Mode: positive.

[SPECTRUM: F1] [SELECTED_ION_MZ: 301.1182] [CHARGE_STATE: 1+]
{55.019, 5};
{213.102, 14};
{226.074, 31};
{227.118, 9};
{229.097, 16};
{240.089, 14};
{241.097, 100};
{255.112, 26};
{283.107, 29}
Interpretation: Ion C16H17N2O4+, likely [M+H]+ of C16H16N2O4; structure open. (p = 0.91). Eluted at 5.8 min.
Chance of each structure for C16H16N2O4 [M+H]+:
C=CC1=C(C)C(=CC2=NC(=O)C(CCC(=O)O)=C2C)NC1=O: 14%
something else: 86%

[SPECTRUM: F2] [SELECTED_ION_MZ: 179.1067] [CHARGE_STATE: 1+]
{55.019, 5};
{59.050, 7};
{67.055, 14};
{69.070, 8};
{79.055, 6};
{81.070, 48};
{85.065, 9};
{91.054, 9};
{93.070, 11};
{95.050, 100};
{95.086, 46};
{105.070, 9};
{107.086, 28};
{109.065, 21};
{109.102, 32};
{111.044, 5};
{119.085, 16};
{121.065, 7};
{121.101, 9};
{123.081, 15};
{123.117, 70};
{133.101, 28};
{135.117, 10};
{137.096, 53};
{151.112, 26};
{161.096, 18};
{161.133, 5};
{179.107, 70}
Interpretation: Composition C11H15O2+; not identified further. (p = 1.00). Eluted at 5.9 min.

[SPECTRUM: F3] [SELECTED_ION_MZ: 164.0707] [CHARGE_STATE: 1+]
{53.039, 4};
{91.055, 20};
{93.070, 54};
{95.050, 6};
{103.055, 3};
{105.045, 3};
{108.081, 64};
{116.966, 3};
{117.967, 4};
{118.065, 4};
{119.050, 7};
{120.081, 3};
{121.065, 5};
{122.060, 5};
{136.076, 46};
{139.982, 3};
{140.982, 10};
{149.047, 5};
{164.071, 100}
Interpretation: Peaks explained: 136.076 C8H10NO+, 108.081 C7H10N+, 93.070 C7H9+, 91.055 C7H7+. Ion C9H10NO2+, likely [M+H]+ of C9H9NO2; structure open. (p = 0.86). Eluted at 5.4 min.

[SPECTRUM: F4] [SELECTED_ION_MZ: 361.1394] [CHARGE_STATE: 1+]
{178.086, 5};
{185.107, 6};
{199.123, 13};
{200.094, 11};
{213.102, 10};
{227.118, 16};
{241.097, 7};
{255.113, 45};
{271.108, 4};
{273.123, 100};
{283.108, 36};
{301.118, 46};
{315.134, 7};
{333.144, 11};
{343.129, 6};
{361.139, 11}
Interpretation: Ion C18H21N2O6+, likely [M+H]+ of C18H20N2O6; structure open. (p = 0.97). Eluted at 5.3 min.
Chance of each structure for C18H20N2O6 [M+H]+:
CC1=C(CCC(=O)O)C(=Cc2[nH]c(C=O)c(C)c2CCC(=O)O)NC1=O (in silico): 9%
Cc1c(-c2[nH]c(C=O)c(CCC(=O)O)c2C)[nH]c(C=O)c1CCC(=O)O (in silico): 3%
Cc1c(C=O)[nH]c(-c2[nH]c(C=O)c(C)c2CCC(=O)O)c1CCC(=O)O (in silico): 3%
something else: 85%

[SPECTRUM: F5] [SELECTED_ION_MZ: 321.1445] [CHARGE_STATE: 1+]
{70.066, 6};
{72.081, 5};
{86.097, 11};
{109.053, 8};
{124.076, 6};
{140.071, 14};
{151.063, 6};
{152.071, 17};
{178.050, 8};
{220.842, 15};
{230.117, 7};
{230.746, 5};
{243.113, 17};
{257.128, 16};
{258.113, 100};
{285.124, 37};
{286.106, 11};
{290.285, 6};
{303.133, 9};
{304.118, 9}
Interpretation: Peaks explained: 285.124 C16H17N2O3+, 258.113 C15H16NO3+, 243.113 C14H15N2O2+, 152.071 C8H10NO2+. Composition C16H21N2O5+; not identified further. (p = 0.99). Eluted at 5.4 min.

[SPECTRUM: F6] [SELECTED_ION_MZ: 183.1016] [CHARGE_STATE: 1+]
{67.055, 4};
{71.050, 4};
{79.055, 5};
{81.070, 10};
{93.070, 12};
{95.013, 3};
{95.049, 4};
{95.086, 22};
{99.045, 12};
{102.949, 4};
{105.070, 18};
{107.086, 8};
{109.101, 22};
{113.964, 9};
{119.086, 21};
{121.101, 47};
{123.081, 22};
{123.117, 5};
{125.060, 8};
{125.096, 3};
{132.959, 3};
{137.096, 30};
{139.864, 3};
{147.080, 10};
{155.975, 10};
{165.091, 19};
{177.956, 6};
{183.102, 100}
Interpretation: Ion C10H15O3+, likely [M+H]+ of C10H14O3; structure open. (p = 0.89). Eluted at 5.8 min.

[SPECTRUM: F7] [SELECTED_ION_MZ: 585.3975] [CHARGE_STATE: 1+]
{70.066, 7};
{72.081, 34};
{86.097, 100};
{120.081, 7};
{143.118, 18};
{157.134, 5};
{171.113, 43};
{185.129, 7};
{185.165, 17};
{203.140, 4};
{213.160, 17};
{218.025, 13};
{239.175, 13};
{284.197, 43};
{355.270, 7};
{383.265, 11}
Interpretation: Peaks explained: 284.197 C14H26N3O3+, 171.113 C8H15N2O2+, 86.097 C5H12N+. Ion C28H53N6O7+, likely [M+H]+ of C28H52N6O7; structure open. (p = 0.94). Eluted at 5.2 min.

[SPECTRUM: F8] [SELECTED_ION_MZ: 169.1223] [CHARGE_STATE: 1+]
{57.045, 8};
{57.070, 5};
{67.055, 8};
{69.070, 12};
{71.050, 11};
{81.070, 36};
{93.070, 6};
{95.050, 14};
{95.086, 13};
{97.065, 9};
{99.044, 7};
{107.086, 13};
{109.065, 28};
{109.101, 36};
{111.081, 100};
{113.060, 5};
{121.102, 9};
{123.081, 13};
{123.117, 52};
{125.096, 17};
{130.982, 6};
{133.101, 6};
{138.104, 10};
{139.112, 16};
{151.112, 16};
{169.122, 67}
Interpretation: Composition C10H17O2+; not identified further. (p = 1.00). Eluted at 5.5 min.

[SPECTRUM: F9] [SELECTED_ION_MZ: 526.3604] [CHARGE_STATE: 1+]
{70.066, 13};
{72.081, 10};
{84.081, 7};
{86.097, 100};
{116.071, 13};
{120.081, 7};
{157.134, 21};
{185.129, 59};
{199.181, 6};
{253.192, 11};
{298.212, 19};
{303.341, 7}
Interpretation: Ion C26H48N5O6+, likely [M+H]+ of C26H47N5O6; structure open. Class: Polypeptides. (p = 0.97). Eluted at 5.7 min.

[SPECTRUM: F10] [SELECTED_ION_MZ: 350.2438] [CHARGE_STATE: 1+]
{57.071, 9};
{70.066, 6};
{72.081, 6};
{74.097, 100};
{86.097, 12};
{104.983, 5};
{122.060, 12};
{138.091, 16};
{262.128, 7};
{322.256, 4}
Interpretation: Peaks explained: 138.091 C8H12NO+, 74.097 C4H12N+. Formula C19H31N3O3 ([M+H]+), rings plus double bonds: 6. No structure assigned. Eluted at 5.6 min.

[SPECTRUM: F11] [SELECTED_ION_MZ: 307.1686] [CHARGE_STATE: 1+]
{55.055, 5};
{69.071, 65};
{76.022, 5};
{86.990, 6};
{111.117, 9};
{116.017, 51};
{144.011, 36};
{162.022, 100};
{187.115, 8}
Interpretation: Assigned ions: 162.022 C5H8NO3S+, 69.071 C5H9+. Tentative composition C13H27N2O4S+. (p = 0.73). Eluted at 5.1 min.

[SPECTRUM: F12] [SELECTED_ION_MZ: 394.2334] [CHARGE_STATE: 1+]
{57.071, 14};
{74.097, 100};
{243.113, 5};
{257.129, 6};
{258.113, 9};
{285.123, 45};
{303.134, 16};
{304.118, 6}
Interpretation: No confident match or formula. Eluted at 6.0 min.

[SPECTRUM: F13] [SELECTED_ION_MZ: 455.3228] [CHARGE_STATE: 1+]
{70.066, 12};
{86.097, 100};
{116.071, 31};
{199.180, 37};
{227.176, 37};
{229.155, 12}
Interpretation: Peaks explained: 227.176 C12H23N2O2+, 199.180 C11H23N2O+, 86.097 C5H12N+. Composition C23H43N4O5+; not identified further. Class: Polypeptides. (p = 1.00). Eluted at 5.5 min.

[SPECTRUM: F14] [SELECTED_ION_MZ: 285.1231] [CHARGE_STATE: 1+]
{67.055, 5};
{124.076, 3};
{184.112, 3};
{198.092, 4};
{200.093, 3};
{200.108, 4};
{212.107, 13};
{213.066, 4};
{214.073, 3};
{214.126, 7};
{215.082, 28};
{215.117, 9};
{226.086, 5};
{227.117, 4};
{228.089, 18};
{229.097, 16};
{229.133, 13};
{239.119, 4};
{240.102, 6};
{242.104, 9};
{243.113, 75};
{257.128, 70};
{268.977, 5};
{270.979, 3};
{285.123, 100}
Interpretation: Composition C16H17N2O3+; not identified further. (p = 0.99). Eluted at 6.0 min.
Chance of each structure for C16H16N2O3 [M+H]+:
CCCc1cc(=O)[nH]c2c1C(=O)C1=C(NC=CC1C)C2=O: 6%
CCC1=C(C)C(=O)n2c1cc1c(C)c(C=O)c(C)n1c2=O: 4%
something else: 90%

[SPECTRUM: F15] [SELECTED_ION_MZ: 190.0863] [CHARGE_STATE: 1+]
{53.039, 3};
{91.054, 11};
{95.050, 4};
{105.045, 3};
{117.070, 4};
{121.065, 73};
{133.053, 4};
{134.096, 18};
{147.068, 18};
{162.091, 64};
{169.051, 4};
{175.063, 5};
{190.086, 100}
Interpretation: Composition C11H12NO2+; not identified further. (p = 1.00). Eluted at 5.9 min.

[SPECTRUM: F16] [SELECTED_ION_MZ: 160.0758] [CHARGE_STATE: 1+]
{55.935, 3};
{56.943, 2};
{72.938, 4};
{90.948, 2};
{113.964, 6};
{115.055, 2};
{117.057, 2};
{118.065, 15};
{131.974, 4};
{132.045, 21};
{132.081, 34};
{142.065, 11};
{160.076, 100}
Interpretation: Composition C10H10NO+; not identified further. (p = 1.00). Eluted at 5.4 min.

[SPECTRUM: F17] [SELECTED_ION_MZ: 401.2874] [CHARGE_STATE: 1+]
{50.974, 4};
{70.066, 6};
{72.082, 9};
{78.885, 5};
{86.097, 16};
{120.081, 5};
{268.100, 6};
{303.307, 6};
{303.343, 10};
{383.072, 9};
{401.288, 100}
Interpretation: Not annotated. Eluted at 5.9 min.

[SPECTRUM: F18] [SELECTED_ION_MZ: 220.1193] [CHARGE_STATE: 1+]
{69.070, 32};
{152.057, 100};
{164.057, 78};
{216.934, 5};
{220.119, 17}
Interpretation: Ion C10H14N5O+, likely [M+H]+ of C10H13N5O; structure open. (p = 0.97). Eluted at 5.5 min.
Chance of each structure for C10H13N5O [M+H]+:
8-oxo-isopentenyladenine, CC(C)=CCNc1ncnc2[nH]c(=O)[nH]c12: 42%
6-(3-methylbut-2-enylimino)-3,5-dihydropurin-2-one, CC(C)=CCN=C1NC(=O)NC2=NC=NC21: 18%
something else: 40%

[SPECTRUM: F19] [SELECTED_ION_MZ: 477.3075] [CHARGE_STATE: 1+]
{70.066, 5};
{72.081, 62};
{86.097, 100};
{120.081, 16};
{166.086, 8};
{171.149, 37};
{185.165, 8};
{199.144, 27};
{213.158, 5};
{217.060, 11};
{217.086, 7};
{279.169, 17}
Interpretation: Ion C25H41N4O5+, likely [M+H]+ of C25H40N4O5; structure open. Class: Polypeptides. (p = 0.99). Eluted at 5.6 min.
Chance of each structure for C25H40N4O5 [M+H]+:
CC(C)CC(NC(=O)C(NC(=O)C(N)C(C)C)C(C)C)C(=O)NC(Cc1ccccc1)C(=O)O (in silico): 17%
something else: 83%

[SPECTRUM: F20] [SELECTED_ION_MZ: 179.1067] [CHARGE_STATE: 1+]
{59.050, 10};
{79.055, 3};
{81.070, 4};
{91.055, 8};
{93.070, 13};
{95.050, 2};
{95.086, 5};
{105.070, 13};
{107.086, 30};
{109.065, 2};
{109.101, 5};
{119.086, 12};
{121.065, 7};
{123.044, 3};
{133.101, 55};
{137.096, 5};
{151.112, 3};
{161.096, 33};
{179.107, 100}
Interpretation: Composition C11H15O2+; not identified further. (p = 1.00). Eluted at 5.2 min.

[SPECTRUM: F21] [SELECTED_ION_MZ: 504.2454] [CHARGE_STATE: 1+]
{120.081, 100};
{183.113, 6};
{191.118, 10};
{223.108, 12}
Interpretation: Composition C24H34N5O7+; not identified further. Class: Polypeptides. (p = 0.99). Eluted at 5.6 min.

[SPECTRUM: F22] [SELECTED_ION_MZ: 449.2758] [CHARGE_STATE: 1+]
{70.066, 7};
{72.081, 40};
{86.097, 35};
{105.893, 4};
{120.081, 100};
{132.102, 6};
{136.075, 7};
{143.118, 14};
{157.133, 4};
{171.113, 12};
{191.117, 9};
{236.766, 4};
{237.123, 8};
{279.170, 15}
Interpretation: Peaks explained: 120.081 C8H10N+, 86.097 C5H12N+, 72.081 C4H10N+. Ion C23H37N4O5+, likely [M+H]+ of C23H36N4O5; structure open. Class: Polypeptides. (p = 0.97). Eluted at 5.5 min.

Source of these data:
Species: Leptolyngbya boryana PCC 6306
Mass spectrometer: Q Exactive HF
Study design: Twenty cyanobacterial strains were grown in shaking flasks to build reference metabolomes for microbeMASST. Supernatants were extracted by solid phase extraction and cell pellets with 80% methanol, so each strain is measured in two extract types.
Run details: material: culture supernatant; extract: solid phase extraction; setting: shaking flask culture
Project: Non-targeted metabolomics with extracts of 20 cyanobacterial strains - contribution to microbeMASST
